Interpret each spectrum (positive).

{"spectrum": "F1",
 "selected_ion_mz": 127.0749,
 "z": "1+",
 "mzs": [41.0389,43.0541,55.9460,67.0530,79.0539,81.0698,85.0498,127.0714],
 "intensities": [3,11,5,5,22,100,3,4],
 "label": ["","C3H7+ loss of C4H4O2","","","C6H7+ loss of CH4O2","C6H9+ loss of CH2O2","",""]}
-> The ion is C7H11O2+. Confidence 1.00. Elutes at 7.5 min.

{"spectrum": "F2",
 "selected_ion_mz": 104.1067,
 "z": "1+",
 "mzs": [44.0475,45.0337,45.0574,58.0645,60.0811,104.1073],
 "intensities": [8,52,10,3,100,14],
 "label": ["","C2H5O+ loss of C3H9N","","C3H8N+ dimethyliminium","C3H10N+ protonated trimethylamine","precursor"]}
-> Level 2: Choline | C5H14NO | [M]+ | C[N+](C)(C)CCO. Class: Organic nitrogen compounds / Organonitrogen compounds. Elutes at 8.2 min.

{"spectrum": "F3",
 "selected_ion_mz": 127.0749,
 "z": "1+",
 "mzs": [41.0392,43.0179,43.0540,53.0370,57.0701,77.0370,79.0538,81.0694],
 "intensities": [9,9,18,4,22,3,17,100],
 "label": ["C3H5+ loss of C4H6O2","C2H3O+ loss of C5H8O","C3H7+ loss of C4H4O2","","C4H9+ loss of C3H2O2","","C6H7+ loss of CH4O2","C6H9+ loss of CH2O2"]}
-> Likely formula C7H10O2 ([M+H]+, ion C7H11O2+). Confidence 0.91. Elutes at 8.6 min.

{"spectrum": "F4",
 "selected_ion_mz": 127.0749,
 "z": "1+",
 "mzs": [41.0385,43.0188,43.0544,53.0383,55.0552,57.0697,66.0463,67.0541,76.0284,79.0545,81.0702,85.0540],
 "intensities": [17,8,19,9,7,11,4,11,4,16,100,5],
 "label": ["C3H5+ loss of C4H6O2","C2H3O+ loss of C5H8O","C3H7+ loss of C4H4O2","C4H5+ loss of C3H6O2","C4H7+ loss of C3H4O2","C4H9+ loss of C3H2O2","","C5H7+ loss of C2H4O2","","C6H7+ loss of CH4O2","C6H9+ loss of CH2O2",""]}
-> Likely formula C7H10O2 ([M+H]+, ion C7H11O2+). Confidence 0.91. Elutes at 8.7 min.

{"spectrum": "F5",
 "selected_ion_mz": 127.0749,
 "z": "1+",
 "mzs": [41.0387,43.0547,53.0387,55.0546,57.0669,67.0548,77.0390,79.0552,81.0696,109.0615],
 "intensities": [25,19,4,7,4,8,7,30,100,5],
 "label": ["C3H5+ loss of C4H6O2","C3H7+ loss of C4H4O2","C4H5+ loss of C3H6O2","C4H7+ loss of C3H4O2","","C5H7+ loss of C2H4O2","C6H5+ loss of CH6O2","C6H7+ loss of CH4O2","C6H9+ loss of CH2O2",""]}
-> The ion is C7H11O2+. Confidence 1.00. Elutes at 7.5 min.

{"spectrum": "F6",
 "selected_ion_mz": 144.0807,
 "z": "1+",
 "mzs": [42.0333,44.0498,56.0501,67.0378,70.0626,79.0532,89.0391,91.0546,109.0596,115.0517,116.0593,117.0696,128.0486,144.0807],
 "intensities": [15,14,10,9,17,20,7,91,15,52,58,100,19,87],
 "label": ["C2H4N+","C2H6N+","C3H6N+ loss of C7H4","","","C6H7+ loss of C4H3N","C7H5+ loss of C3H5N","C7H7+ loss of C3H3N","","","","C9H9+ loss of HCN","C9H6N+ loss of CH4","precursor"]}
-> The ion is C10H10N+. Confidence 0.98. Elutes at 8.5 min.

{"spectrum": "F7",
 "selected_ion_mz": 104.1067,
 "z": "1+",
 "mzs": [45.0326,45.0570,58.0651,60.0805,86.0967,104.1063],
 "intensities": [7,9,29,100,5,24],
 "label": ["C2H5O+ loss of C3H9N","","C3H8N+ loss of C2H6O","C3H10N+ loss of C2H4O","C5H12N+ loss of H2O","precursor"]}
-> The ion is C5H14NO+. Likely class: Organonitrogen compounds. May be an in-source fragment. Confidence 1.00. Elutes at 8.8 min.

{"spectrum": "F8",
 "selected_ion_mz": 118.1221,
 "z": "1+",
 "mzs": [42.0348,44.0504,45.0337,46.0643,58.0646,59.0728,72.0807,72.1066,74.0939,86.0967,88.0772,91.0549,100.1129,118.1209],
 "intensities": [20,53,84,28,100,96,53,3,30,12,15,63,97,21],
 "label": ["","C2H6N+ loss of C4H10O","C2H5O+ loss of C4H11N","C2H8N+ loss of C4H8O","C3H8N+ loss of C3H8O","","C4H10N+ loss of C2H6O","","","","","","C6H14N+ loss of H2O",""]}
-> Tentative: N,N-Diethylethanolamine (C6H15NO, [M+H]+), CCN(CC)CCO, or a close isomer. (Organic nitrogen compounds > Organonitrogen compounds). Elutes at 8.0 min.

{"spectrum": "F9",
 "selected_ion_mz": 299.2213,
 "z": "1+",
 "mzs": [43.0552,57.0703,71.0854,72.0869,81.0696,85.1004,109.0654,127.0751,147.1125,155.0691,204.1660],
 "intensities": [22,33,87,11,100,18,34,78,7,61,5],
 "label": ["C3H7+","C4H9+","C5H11+","","C6H9+","C6H13+","C7H9O+","C7H11O2+","","",""]}
-> Likely formula C17H30O4 ([M+H]+, ion C17H31O4+). Confidence 0.99. Elutes at 6.9 min.
Structure candidates for C17H30O4 [M+H]+, most likely first: 7% 2-(7-methyloctoxycarbonyl)cyclohexane-1-carboxylic acid, CC(C)CCCCCCOC(=O)C1CCCCC1C(=O)O (in silico); 5% Mono-isononyl-cyclohexane-1,2-dicarboxylate, CCCCC(C)CCCOC(=O)C1CCCCC1C(=O)O; 88% other

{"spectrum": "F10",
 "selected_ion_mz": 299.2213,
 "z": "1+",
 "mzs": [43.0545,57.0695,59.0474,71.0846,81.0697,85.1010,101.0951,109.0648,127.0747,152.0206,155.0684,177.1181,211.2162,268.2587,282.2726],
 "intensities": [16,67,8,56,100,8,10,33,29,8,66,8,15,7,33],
 "label": ["C3H7+","C4H9+","","C5H11+","C6H9+","C6H13+","C6H13O+","C7H9O+","C7H11O2+","","","","","",""]}
-> Likely formula C17H30O4 ([M+H]+, ion C17H31O4+). Confidence 0.97. Elutes at 8.3 min.
Structure candidates for C17H30O4 [M+H]+, most likely first: 7% 2-(7-methyloctoxycarbonyl)cyclohexane-1-carboxylic acid, CC(C)CCCCCCOC(=O)C1CCCCC1C(=O)O (in silico); 5% Mono-isononyl-cyclohexane-1,2-dicarboxylate, CCCCC(C)CCCOC(=O)C1CCCCC1C(=O)O; 88% other

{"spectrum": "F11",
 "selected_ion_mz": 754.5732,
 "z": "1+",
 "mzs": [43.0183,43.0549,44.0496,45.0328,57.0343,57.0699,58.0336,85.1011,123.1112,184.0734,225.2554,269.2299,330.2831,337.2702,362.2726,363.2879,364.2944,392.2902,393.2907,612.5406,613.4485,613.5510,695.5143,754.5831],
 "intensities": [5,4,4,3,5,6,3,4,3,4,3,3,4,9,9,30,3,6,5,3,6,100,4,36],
 "label": ["C2H3O+","C3H7+","C2H6N+","","C3H5O+","C4H9+","","","","C5H15NO4P+","","","","","","C23H39O3+","","C20H43NO4P+","","","","","","precursor"]}
-> The ion is C43H81NO7P+. Likely class: Glycerophospholipids. Confidence 0.98. Elutes at 6.9 min.

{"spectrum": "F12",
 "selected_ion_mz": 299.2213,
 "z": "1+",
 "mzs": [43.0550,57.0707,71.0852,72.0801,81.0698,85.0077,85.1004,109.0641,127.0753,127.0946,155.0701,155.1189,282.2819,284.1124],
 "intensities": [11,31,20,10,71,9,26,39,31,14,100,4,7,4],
 "label": ["C3H7+","C4H9+","C5H11+","","C6H9+","","C6H13+","C7H9O+","C7H11O2+","","C8H11O3+","","",""]}
-> Likely formula C17H30O4 ([M+H]+, ion C17H31O4+). Confidence 0.98. Elutes at 8.8 min.
Structure candidates for C17H30O4 [M+H]+, most likely first: 7% 2-(7-methyloctoxycarbonyl)cyclohexane-1-carboxylic acid, CC(C)CCCCCCOC(=O)C1CCCCC1C(=O)O (in silico); 5% Mono-isononyl-cyclohexane-1,2-dicarboxylate, CCCCC(C)CCCOC(=O)C1CCCCC1C(=O)O; 88% other

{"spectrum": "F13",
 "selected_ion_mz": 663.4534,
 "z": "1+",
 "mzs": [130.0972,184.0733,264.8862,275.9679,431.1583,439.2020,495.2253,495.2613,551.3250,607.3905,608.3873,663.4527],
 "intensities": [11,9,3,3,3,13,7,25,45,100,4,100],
 "label": ["","","","","","C26H32O4P+","","","C34H48O4P+","C38H56O4P+ loss of C4H8","","precursor"]}
-> [M+H]+ of C42H63O4P. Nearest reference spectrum Tris(2,4-di-tert-butylphenyl)phosphate, CC(C)(C)c1ccc(OP(=O)(Oc2ccc(C(C)(C)C)cc2C(C)(C)C)Oc2ccc(C(C)(C)C)cc2C(C)(C)C)c(C(C)(C)C)c1; the fit is partial, so an isomer is as likely. (Organic acids and derivatives > Organic phosphoric acids and derivatives). Elutes at 7.9 min.

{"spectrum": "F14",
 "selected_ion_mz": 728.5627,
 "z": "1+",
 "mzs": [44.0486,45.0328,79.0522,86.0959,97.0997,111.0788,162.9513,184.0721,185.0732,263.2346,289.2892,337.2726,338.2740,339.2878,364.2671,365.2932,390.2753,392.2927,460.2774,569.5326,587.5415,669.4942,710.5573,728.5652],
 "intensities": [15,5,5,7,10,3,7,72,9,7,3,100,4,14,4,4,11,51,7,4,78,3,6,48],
 "label": ["C2H6N+","C2H5O+","","C5H12N+","","","","C5H15NO4P+","","","","C21H37O3+","","C21H39O3+","","","C20H41NO4P+","","","","C39H71O3+","","","precursor"]}
-> The ion is C41H79NO7P+. Likely class: Glycerophospholipids. Confidence 0.97. Elutes at 7.2 min.

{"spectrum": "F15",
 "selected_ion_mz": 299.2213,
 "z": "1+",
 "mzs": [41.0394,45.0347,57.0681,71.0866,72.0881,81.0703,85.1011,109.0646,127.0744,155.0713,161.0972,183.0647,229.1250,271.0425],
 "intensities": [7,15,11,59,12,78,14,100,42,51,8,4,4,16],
 "label": ["C3H5+","","","C5H11+","","C6H9+","C6H13+","C7H9O+","C7H11O2+","C8H11O3+","","","",""]}
-> Likely formula C17H30O4 ([M+H]+, ion C17H31O4+). Confidence 0.97. Elutes at 8.9 min.
Structure candidates for C17H30O4 [M+H]+, most likely first: 7% 2-(7-methyloctoxycarbonyl)cyclohexane-1-carboxylic acid, CC(C)CCCCCCOC(=O)C1CCCCC1C(=O)O (in silico); 5% Mono-isononyl-cyclohexane-1,2-dicarboxylate, CCCCC(C)CCCOC(=O)C1CCCCC1C(=O)O; 88% other

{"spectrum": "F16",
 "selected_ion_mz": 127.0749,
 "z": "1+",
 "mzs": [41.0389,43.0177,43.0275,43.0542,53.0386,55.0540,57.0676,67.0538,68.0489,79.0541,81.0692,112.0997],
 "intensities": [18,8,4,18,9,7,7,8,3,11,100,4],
 "label": ["C3H5+ loss of C4H6O2","C2H3O+ loss of C5H8O","","C3H7+ loss of C4H4O2","C4H5+ loss of C3H6O2","C4H7+ loss of C3H4O2","","C5H7+ loss of C2H4O2","","C6H7+ loss of CH4O2","C6H9+ loss of CH2O2",""]}
-> Likely formula C7H10O2 ([M+H]+, ion C7H11O2+). Confidence 0.91. Elutes at 8.1 min.

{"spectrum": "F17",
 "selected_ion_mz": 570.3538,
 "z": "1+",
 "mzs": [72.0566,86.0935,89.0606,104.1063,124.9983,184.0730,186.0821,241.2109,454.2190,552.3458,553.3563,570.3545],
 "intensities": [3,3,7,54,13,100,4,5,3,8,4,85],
 "label": ["","","","C5H14NO+","","C5H15NO4P+","","","","C30H51NO6P+ loss of H2O","","precursor"]}
-> Lipid: LPC 22:5 (C30H52NO7P, [M+H]+). Elutes at 7.1 min.

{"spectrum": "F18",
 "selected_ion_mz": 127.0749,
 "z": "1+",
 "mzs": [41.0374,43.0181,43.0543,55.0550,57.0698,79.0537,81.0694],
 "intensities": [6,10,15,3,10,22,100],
 "label": ["","C2H3O+ loss of C5H8O","C3H7+ loss of C4H4O2","","C4H9+ loss of C3H2O2","C6H7+ loss of CH4O2","C6H9+ loss of CH2O2"]}
-> The ion is C7H11O2+. Confidence 1.00. Elutes at 6.9 min.

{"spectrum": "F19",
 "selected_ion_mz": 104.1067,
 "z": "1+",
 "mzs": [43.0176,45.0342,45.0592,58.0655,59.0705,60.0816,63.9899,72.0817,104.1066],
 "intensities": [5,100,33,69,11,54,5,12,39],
 "label": ["","C2H5O+ loss of C3H9N","","C3H8N+ dimethyliminium","","C3H10N+ protonated trimethylamine","","","precursor"]}
-> Putatively Choline (C5H14NO, [M]+): C[N+](C)(C)CCO Regioisomers cannot be ruled out by MS2. Compound class: Organic nitrogen compounds > Organonitrogen compounds. Elutes at 7.3 min.

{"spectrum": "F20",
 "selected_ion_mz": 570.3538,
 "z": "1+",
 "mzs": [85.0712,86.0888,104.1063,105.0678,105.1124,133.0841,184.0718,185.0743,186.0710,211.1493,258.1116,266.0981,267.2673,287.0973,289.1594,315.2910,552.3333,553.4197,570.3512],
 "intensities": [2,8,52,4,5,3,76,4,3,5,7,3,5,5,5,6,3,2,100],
 "label": ["","","C5H14NO+","","","","C9H12O4+•","","","C16H19+","","","C18H35O+","","C21H21O+","C19H39O3+","","","precursor"]}
-> Level 3: LPC 22:5 | C30H52NO7P | [M+H]+. The chain is known only by its carbons and double bonds. Elutes at 7.8 min.

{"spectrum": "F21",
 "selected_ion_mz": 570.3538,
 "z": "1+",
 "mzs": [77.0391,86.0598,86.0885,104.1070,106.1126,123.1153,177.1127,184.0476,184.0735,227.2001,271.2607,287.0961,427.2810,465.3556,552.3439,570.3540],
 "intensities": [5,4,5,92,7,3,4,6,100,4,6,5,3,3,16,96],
 "label": ["C6H5+","","","C5H14NO+","","","","","C5H15NO4P+","C14H27O2+","","","","","C30H51NO6P+ loss of H2O","precursor"]}
-> lysophosphatidylcholine; LPC 22:5; C30H52NO7P; [M+H]+. Double-bond position and branching are not determined. Elutes at 8.4 min.

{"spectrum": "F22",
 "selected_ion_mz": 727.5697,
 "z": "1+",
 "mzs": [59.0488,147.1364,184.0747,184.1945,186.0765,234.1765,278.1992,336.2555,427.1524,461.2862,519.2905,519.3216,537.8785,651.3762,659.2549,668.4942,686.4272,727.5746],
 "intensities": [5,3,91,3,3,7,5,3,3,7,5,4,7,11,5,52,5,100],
 "label": ["C3H7O+","","C12H10NO+","","","","","","","","","","","","","","","precursor"]}
-> [M+H]+ of SM 36:3;O2, C41H79N2O6P (rule-based lipid annotation). Elutes at 8.7 min.

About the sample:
Organism or sample type: Homo sapiens
Mass spectrometer: 6545 Q-TOF LC/MS
Sample: gradient duration: 120 min; dose: 10 uL injection
Dataset: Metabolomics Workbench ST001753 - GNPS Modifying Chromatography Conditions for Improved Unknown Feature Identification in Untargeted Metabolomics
